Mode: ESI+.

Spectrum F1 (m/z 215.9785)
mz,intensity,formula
215.978,999,C7H6NO3S2+ precursor
134.006,274,C7H4NS+ (loss of H2O3S)
152.016,263,C7H6NOS+ (loss of O2S)
169.973,249,C6H4NOS2+ (loss of CH2O2)
153.978,98,C6H4NS2+ (loss of CH2O3)
106.029,77,C6H4NO+
162.012,70,
124.022,66,C6H6NS+ (loss of CO3S)
92.050,59,C6H6N+
141.978,38,C5H4NS2+ (loss of C2H2O3)
ID: C7H5NO3S2, seen as [M+H]+. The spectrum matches 2-Benzothiazolesulfonic acid, O=S(=O)(O)c1nc2ccccc2s1 (MSI level 2). No standard was run, so an isomer is possible. RT 245 s.

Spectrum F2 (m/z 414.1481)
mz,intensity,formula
221.107,999,C15H13N2+
366.181,245,C21H24N3O3+ (loss of OS)
414.148,177,C21H24N3O4S+ precursor
74.097,175,C4H12N+
265.154,151,
269.074,112,C15H13N2OS+
247.122,89,
98.084,76,
113.107,54,C6H13N2+
172.097,41,C8H14NO3+
ID: Likely formula C21H23N3O4S ([M+H]+, ion C21H24N3O4S+). RT 250 s.
Ranked candidates for C21H23N3O4S [M+H]+: O=C(O)COCCN1CCN(C2=Nc3ccccc3S(=O)c3ccccc32)CC1 (in silico) (15%); something else (85%)

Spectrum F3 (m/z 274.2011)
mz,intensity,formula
214.180,999,C12H24NO2+ (loss of C2H4O2)
116.071,917,C5H10NO2+
274.201,702,C14H28NO4+ precursor
102.055,608,C4H8NO2+
71.086,299,C5H11+
57.071,284,C4H9+
162.076,177,C6H12NO4+
84.045,148,C4H6NO+
74.061,42,C3H8NO+
ID: Likely formula C14H27NO4 ([M+H]+, ion C14H28NO4+). Class: Carboxylic acids and derivatives. RT 242 s.
Ranked candidates for C14H27NO4 [M+H]+: 3-[2-carboxyethyl(octyl)amino]propanoic acid, CCCCCCCCN(CCC(=O)O)CCC(=O)O (36%); 3-[2-carboxyethyl(2-ethylhexyl)amino]propanoic acid, CCCCC(CC)CN(CCC(=O)O)CCC(=O)O (18%); something else (46%)

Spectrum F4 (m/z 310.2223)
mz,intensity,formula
59.050,999,C3H7O+
103.076,523,C5H11O2+
115.076,325,C6H11O2+
101.060,176,C5H9O2+
97.065,102,C6H9O+
57.034,99,C3H5O+
74.097,87,
73.029,75,C3H5O2+
75.045,72,C3H7O2+
264.125,67,
ID: Likely formula C14H28O6 ([M+NH4]+, ion C14H32NO6+). RT 240 s.

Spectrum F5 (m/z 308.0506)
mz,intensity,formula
198.032,999,C9H9ClNO2+
152.026,480,C8H7ClN+
169.005,361,C8H6ClO2+
170.036,214,C8H9ClNO+
308.051,83,C15H15ClNO2S+ precursor
125.015,59,C7H6Cl+ chlorobenzyl
141.010,51,C7H6ClO+
262.104,50,
ID: Neutral formula C15H14ClNO2S ([M+H]+); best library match Clopidogrel carboxylic acid, SMILES O=C(O)C(c1ccccc1Cl)N1CCc2sccc2C1. Stereochemistry is not determined. RT 245 s.

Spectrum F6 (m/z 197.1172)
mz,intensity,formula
179.107,999,C11H15O2+ (loss of H2O)
197.117,655,C11H17O3+ precursor
135.117,531,C10H15+ (loss of CH2O3)
133.101,478,C10H13+ (loss of CH2O2 + H2O)
107.086,440,C8H11+ (loss of C3H6O3)
161.096,305,C11H13O+ (loss of 2 H2O)
93.070,144,C7H9+
137.060,117,C8H9O2+ (loss of C3H8O)
105.070,92,C8H9+ (loss of C3H8O3)
137.096,79,C9H13O+ (loss of C2H4O2)
ID: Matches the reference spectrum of Loliolide. Formula C11H16O3, ion [M+H]+, structure CC1(C)CC(O)CC2(C)OC(=O)C=C12. Class: Organoheterocyclic compounds > Benzofurans. RT 249 s.

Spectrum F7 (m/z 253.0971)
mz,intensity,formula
180.081,999,C13H10N+ (loss of C2H3NO2)
210.091,630,C14H12NO+ (loss of HNCO)
182.096,227,C13H12N+ (loss of C2HNO2)
208.076,55,C14H10NO+ (loss of CH3NO)
ID: [M+H]+, C15H12N2O2, NC(=O)N1c2ccccc2C2OC2c2ccccc21, Carbamazepine-10,11-epoxide [level 2] Ambiguous: 2-Hydroxycarbamazepine (NC(=O)N1c2ccccc2C=Cc2cc(O)ccc21) fits too. RT 249 s.

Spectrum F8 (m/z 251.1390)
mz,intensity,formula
59.050,999,C3H7O+
91.055,759,C7H7+ benzyl/tropylium
116.071,411,C5H10NO2+
74.061,367,C3H8NO+
108.081,271,C7H10N+
117.091,68,C6H13O2+
144.066,49,C6H10NO3+
205.123,45,
57.034,43,C3H5O+
ID: Lacosamide, COCC(NC(C)=O)C(=O)NCc1ccccc1; C13H18N2O3, [M+H]+. No standard was run. Class: Carboxylic acids and derivatives. RT 221 s.
Ranked candidates for C13H18N2O3 [M+H]+: Lacosamide, COCC(NC(C)=O)C(=O)NCc1ccccc1 (98%); something else (2%)

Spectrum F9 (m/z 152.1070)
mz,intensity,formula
152.107,999,C9H14NO+ precursor
134.096,312,C9H12N+ (loss of H2O)
69.034,193,C4H5O+ (loss of C5H9N)
67.055,161,C5H7+ (loss of C4H7NO)
70.066,146,C4H8N+ (loss of C5H6O)
109.101,89,C8H13+ (loss of HNCO)
84.081,81,C5H10N+ (loss of C4H4O)
83.049,46,C5H7O+ (loss of C4H7N)
124.112,39,C8H14N+ (loss of CO)
55.055,34,C4H7+ (loss of C5H7NO)
ID: The ion is C9H14NO+. RT 243 s.

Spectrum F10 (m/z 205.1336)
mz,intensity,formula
178.123,999,C11H16NO+ (loss of HCN)
86.061,662,C4H8NO+
205.134,661,C12H17N2O+ precursor
137.084,599,C8H11NO+•
93.070,294,C7H9+
122.060,205,C7H8NO+ (loss of C5H9N)
73.065,135,C4H9O+
177.140,117,C11H17N2+ (loss of CO)
188.107,100,C12H14NO+ (loss of NH3)
109.089,89,
ID: The ion is C12H17N2O+. RT 216 s.

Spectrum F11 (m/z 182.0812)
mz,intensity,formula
136.076,999,C8H10NO+ (loss of CH2O2)
164.071,741,C9H10NO2+ (loss of H2O)
139.982,106,
116.966,98,
ID: Likely formula C9H11NO3 ([M+H]+, ion C9H12NO3+). RT 254 s.

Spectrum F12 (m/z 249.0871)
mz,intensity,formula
175.087,999,C10H11N2O+ (loss of C2H2O3)
147.091,255,C9H11N2+
249.086,253,C12H13N2O4+ precursor
203.081,228,
55.019,123,C3H3O+
203.106,102,
161.096,86,C11H13O+ (loss of CN2O3)
213.030,84,
189.090,73,
175.113,64,
ID: Likely formula C12H12N2O4 ([M+H]+, ion C12H13N2O4+). RT 236 s.

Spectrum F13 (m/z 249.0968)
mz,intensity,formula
157.050,999,C7H9O4+ (loss of C3H8O3)
133.049,335,C5H9O4+
203.107,197,
129.018,182,C5H5O4+
55.019,168,C3H3O+
161.096,165,
159.020,142,
175.111,136,
213.031,133,
189.090,123,
ID: Likely formula C10H16O7 ([M+H]+, ion C10H17O7+). RT 222 s.

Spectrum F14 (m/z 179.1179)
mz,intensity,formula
152.107,999,C9H14NO+ (loss of HCN)
179.119,147,C10H15N2O+ precursor
94.065,126,C6H8N+ (loss of C4H7NO)
134.097,61,C9H12N+ (loss of CH3NO)
69.034,58,C4H5O+
ID: The ion is C10H15N2O+. RT 243 s.

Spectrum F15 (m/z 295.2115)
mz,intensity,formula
59.050,999,C3H7O+
103.076,310,C5H11O2+
189.091,109,
161.096,106,C11H13O+
203.107,95,
231.102,88,
157.102,85,C12H13+
187.112,82,
107.086,73,C8H11+
175.111,72,
ID: Likely formula C14H30O6 ([M+H]+, ion C14H31O6+). RT 249 s.

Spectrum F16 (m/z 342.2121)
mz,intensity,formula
103.039,999,C4H7O3+
74.097,188,
87.044,113,C4H7O2+
163.096,82,C7H15O4+
307.113,67,
59.050,65,C3H7O+
89.060,61,C4H9O2+
261.111,59,
325.127,54,
147.064,51,
ID: Likely formula C14H28O8 ([M+NH4]+, ion C14H32NO8+). RT 203 s.

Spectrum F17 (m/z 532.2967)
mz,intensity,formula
103.039,999,C4H7O3+
87.044,284,C4H7O2+
89.060,235,C4H9O2+
133.086,155,C6H13O3+
74.097,81,
59.050,70,C3H7O+
131.070,65,C6H11O3+
113.060,62,C6H9O2+
ID: Likely formula C22H42O13 ([M+NH4]+, ion C22H46NO13+). Class: Carboxylic acids and derivatives. RT 246 s.
Ranked candidates for C22H42O13 [M+NH4]+: COC(=O)CCOCCOCCOCCOCCOCCOCCOCCOCCOCC(=O)O (21%); O=CCOCCOCCOCCOCCOCCOCCOCCOCCOCCOCC(=O)O (18%); COC(=O)COCCOCCOCCOCCOCCOCCOCCOCCOCC(=O)OC (6%); CC(=O)OCCOCCOCCOCCOCCOCCOCCOCCOCCOCC(=O)O (6%); something else (49%)

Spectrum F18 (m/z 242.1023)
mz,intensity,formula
118.050,999,C4H8NO3+
163.075,340,C10H11O2+ (loss of CH5NO3)
125.060,334,C7H9O2+
57.034,322,C3H5O+
62.024,246,CH4NO2+
135.080,163,C9H11O+
151.075,147,C9H11O2+ (loss of C2H5NO3)
75.045,130,C3H7O2+
123.044,86,C7H7O2+
121.065,75,C8H9O+
ID: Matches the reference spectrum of methocarbamol. Formula C11H15NO5, ion [M+H]+, structure COc1ccccc1OCC(O)COC(N)=O. Class: Phenol ethers. RT 247 s.

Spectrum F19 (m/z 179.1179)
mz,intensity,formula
152.107,999,C9H14NO+ (loss of HCN)
161.072,611,
105.070,347,C8H9+ (loss of C2H6N2O)
133.101,319,
119.086,222,C9H11+ (loss of CH4N2O)
161.096,188,
59.050,146,C3H7O+
137.060,144,
94.066,139,C6H8N+ (loss of C4H7NO)
107.086,134,C8H11+ (loss of C2H4N2O)
ID: The ion is C10H15N2O+. RT 199 s.

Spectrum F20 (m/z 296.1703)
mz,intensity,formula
59.050,999,C3H7O+
131.070,661,C6H11O3+
103.076,194,C5H11O2+
219.067,122,
ID: Likely formula C12H22O7 ([M+NH4]+, ion C12H26NO7+). Class: Carboxylic acids and derivatives. RT 225 s.

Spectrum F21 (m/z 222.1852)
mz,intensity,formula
222.185,999,C14H24NO+ precursor
107.049,551,C7H7O+
121.065,351,C8H9O+
135.081,146,C9H11O+ (loss of C5H13N)
91.058,23,
ID: The ion is C14H24NO+. RT 201 s.

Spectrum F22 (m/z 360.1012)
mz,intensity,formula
149.071,999,C8H9N2O+
212.037,582,C9H10NO3S+
360.101,466,C17H18N3O4S+ precursor
327.121,281,C17H17N3O4+•
181.073,125,C9H11NO3+•
180.035,122,C8H8N2OS+•
150.054,107,C8H8NO2+
74.097,81,
180.065,61,C9H10NO3+
198.021,55,
ID: [M+H]+, C17H17N3O4S, COc1ccc2[nH]c(SCc3ncc(C(=O)O)c(OC)c3C)nc2c1, Omeprazole sulfide 5-carboxylic acid [level 2]. RT 206 s.

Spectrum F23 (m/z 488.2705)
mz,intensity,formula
103.039,999,C4H7O3+
74.097,381,
87.045,318,C4H7O2+
89.060,231,C4H9O2+
133.086,142,C6H13O3+
113.060,112,C6H9O2+
147.066,96,C6H11O4+
453.133,67,
376.241,66,
452.119,62,
ID: The ion is C20H42NO12+. Class: Carboxylic acids and derivatives. RT 235 s.

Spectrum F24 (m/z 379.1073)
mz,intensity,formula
294.054,999,C12H12N3O4S+ (loss of C4H7NO)
320.033,134,C13H10N3O5S+ (loss of C3H9N)
169.076,115,
259.017,52,C12H7N2O3S+
277.028,48,C12H9N2O4S+
213.066,46,
ID: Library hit: Torasemidecarboxylic acid; C16H18N4O5S; [M+H]+; CC(C)NC(=O)NS(=O)(=O)c1cnccc1Nc1cccc(C(=O)O)c1. RT 202 s.

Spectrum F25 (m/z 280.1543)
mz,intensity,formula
206.117,999,C12H16NO2+ (loss of C3H6O2)
117.070,483,C9H9+
234.149,314,C14H20NO2+ (loss of CH2O2)
91.055,276,C7H7+
160.111,234,C11H14N+
218.250,193,
130.086,135,C6H12NO2+
280.155,60,C15H22NO4+ precursor
174.098,57,
ID: The ion is C15H22NO4+. RT 255 s.

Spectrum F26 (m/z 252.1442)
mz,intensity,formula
159.102,999,C8H15O3+ (loss of C2H7NO3)
69.070,358,C5H9+
103.039,279,C4H7O3+
115.076,150,C6H11O2+
218.232,123,
104.107,114,
97.065,68,C6H9O+
131.107,47,C7H15O2+
252.144,45,C10H22NO6+ precursor
ID: Likely formula C10H18O6 ([M+NH4]+, ion C10H22NO6+). RT 242 s.

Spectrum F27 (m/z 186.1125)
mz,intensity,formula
126.091,999,C7H12NO+ (loss of C2H4O2)
186.113,232,C9H16NO3+ precursor
83.086,165,C6H11+
55.055,52,C4H7+
ID: The ion is C9H16NO3+. RT 210 s.

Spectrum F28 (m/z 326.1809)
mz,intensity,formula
117.055,999,C5H9O3+
59.050,826,C3H7O+
74.097,122,
167.069,59,
249.014,48,
120.134,46,
64.044,42,
ID: Likely formula C13H24O8 ([M+NH4]+, ion C13H28NO8+). RT 235 s.

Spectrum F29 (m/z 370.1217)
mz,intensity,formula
221.107,999,C15H13N2+
322.155,384,C19H20N3O2+ (loss of OS)
370.122,238,C19H20N3O3S+ precursor
84.081,105,C5H10N+
247.123,81,C17H15N2+
74.097,64,C4H12N+
269.074,52,C15H13N2OS+
ID: Likely formula C19H19N3O3S ([M+H]+, ion C19H20N3O3S+). Class: Benzothiazepines. RT 255 s.
Ranked candidates for C19H19N3O3S [M+H]+: O=C(O)CN1CCN(C2=Nc3ccccc3S(=O)c3ccccc32)CC1 (in silico) (22%); something else (78%)

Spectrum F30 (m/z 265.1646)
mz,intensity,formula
59.050,999,C3H7O+
98.061,247,
131.070,225,C6H11O3+
103.076,77,C5H11O2+
126.055,49,
ID: Likely formula C12H24O6 ([M+H]+, ion C12H25O6+). RT 224 s.

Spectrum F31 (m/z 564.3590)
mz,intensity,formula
89.060,999,C4H9O2+
133.086,331,C6H13O3+
87.044,104,C4H7O2+
177.112,82,C8H17O4+
74.097,78,
131.069,43,
ID: dodecaethylene glycol, OCCOCCOCCOCCOCCOCCOCCOCCOCCOCCOCCOCCO; C24H50O13, [M+NH4]+. No standard was run. Class: Organooxygen compounds. RT 243 s.
Ranked candidates for C24H50O13 [M+NH4]+: dodecaethylene glycol, OCCOCCOCCOCCOCCOCCOCCOCCOCCOCCOCCOCCO (97%); something else (3%)

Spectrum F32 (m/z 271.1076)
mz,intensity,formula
180.081,999,C13H10N+ (loss of C2H5NO3)
210.091,522,C14H12NO+ (loss of CH3NO2)
254.081,287,C15H12NO3+ (loss of NH3)
182.097,242,C13H12N+ (loss of C2H3NO3)
208.075,73,C14H10NO+ (loss of CH5NO2)
219.974,63,
225.127,53,
201.089,53,
183.117,49,C14H15+ (loss of CN2O3)
253.123,45,
ID: Likely formula C15H14N2O3 ([M+H]+, ion C15H15N2O3+). RT 249 s.
Ranked candidates for C15H14N2O3 [M+H]+: 10,11-Dihydro-10,11-dihydroxycarbamazepine, NC(=O)N1c2ccccc2C(O)C(O)c2ccccc21 (36%); something else (64%)

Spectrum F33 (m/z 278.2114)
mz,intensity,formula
119.086,999,C9H11+
278.211,577,C17H28NO2+ precursor
74.097,510,C4H12N+
91.055,497,C7H7+
58.066,199,C3H8N+
186.149,180,C10H20NO2+ (loss of C7H8)
158.118,125,C8H16NO2+
220.785,55,
57.071,42,C4H9+
ID: The ion is C17H28NO2+. RT 218 s.
Ranked candidates for C17H28NO2 [M]+: C[N+](C)(CCCCCCCC(=O)O)Cc1ccccc1 (in silico) (17%); something else (83%)

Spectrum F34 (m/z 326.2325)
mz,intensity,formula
116.107,999,C6H14NO+
74.061,421,C3H8NO+
326.233,295,C18H32NO4+ precursor
72.081,174,C4H10N+
56.050,118,C3H6N+
98.097,110,C6H12N+
117.055,47,
107.050,46,C7H7O+ hydroxybenzyl
147.081,44,C10H11O+
103.039,42,
ID: [M+H]+, C18H31NO4, c1cc(OCC(O)CNC(C)C)ccc1COCCOC(C)C, Bisoprolol [level 2] Isomers are not excluded. (Benzenoids > Benzene and substituted derivatives). RT 237 s.

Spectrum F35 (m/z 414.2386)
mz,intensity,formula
414.239,999,C23H32N3O4+ precursor
265.154,601,C14H21N2O3+
98.084,423,
74.097,274,C4H12N+
113.108,231,C6H13N2+
155.118,163,C8H15N2O+
114.115,117,
70.066,114,C4H8N+
101.107,102,C5H13N2+
103.039,72,C4H7O3+
ID: Cc1cccc(C)c1NC(=O)CN1CCN(CC(O)COc2ccccc2O)CC1 or a close isomer (C23H31N3O4, [M+H]+). Class: Phenol ethers. RT 252 s.
Ranked candidates for C23H31N3O4 [M+H]+: Cc1cccc(C)c1NC(=O)CN1CCN(CC(O)COc2ccccc2O)CC1 (24%); Cc1cccc(C)c1NC(=O)CN1CCN(CC(O)COc2ccc(O)cc2)CC1 (in silico) (5%); something else (71%)

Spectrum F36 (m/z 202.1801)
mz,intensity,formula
202.180,999,C11H24NO2+ precursor
71.086,569,C5H11+
57.071,550,C4H9+
142.159,549,C9H20N+ (loss of C2H4O2)
90.055,387,C3H8NO2+
72.045,129,C3H6NO+
ID: Likely formula C11H23NO2 ([M+H]+, ion C11H24NO2+). Class: Carboxylic acids and derivatives. RT 222 s.

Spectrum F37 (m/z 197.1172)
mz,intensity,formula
179.107,999,C11H15O2+ (loss of H2O)
197.116,536,C11H17O3+ precursor
107.086,523,C8H11+ (loss of C3H6O3)
133.101,513,C10H13+ (loss of CH2O2 + H2O)
135.117,467,C10H15+ (loss of CH2O3)
161.096,280,C11H13O+ (loss of 2 H2O)
93.070,166,C7H9+
105.070,121,C8H9+ (loss of C3H8O3)
151.112,105,C10H15O+ (loss of CH2O2)
137.096,93,C9H13O+ (loss of C2H4O2)
ID: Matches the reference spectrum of Loliolide. Formula C11H16O3, ion [M+H]+, structure CC1(C)CC(O)CC2(C)OC(=O)C=C12. Regioisomers cannot be ruled out by MS2. RT 226 s.

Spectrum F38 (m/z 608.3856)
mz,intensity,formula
89.060,999,C4H9O2+
133.086,368,C6H13O3+
87.045,118,C4H7O2+
219.131,73,
177.112,43,C8H17O4+
ID: HO-PEG13-OH, OCCOCCOCCOCCOCCOCCOCCOCCOCCOCCOCCOCCOCCO; C26H54O14, [M+NH4]+. No standard was run. Class: Organooxygen compounds. RT 234 s.
Ranked candidates for C26H54O14 [M+NH4]+: HO-PEG13-OH, OCCOCCOCCOCCOCCOCCOCCOCCOCCOCCOCCOCCOCCO (95%); something else (5%)

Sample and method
Source given for the study: environmental samples
MS platform: Q Exactive HF
Preparation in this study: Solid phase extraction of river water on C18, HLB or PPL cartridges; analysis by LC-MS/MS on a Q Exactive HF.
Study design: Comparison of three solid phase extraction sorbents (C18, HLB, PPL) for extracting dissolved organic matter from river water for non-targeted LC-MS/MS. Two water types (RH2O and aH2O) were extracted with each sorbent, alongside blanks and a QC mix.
Material: river water dissolved organic matter
Extract: HLB solid phase extraction
Title: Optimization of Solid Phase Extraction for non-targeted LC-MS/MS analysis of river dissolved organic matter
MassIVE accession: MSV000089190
